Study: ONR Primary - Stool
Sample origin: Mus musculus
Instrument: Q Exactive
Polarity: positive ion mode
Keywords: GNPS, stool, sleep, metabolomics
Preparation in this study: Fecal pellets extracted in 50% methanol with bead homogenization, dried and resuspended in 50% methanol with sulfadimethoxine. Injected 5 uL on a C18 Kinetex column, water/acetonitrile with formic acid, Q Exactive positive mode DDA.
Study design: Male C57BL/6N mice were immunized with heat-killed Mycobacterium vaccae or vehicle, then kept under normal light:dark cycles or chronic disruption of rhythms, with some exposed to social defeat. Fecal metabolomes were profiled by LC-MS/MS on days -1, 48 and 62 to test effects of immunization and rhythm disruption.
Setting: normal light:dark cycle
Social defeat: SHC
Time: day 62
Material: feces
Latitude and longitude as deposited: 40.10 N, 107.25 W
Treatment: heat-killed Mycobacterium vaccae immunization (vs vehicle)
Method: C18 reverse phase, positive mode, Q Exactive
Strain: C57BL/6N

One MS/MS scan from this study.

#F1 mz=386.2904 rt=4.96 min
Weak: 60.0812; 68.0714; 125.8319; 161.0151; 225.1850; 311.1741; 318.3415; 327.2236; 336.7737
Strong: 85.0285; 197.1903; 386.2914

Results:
F1 (386.2904): Lipid: CAR 14:1;O (C21H39NO5, [M+H]+).
Peak assignments: 60.0812 = C3H10N+; 85.0285 = C4H5O2+; 197.1903 = C13H25O+; 225.1850 = C14H25O2+; 386.2914 = C21H40NO5+ precursor
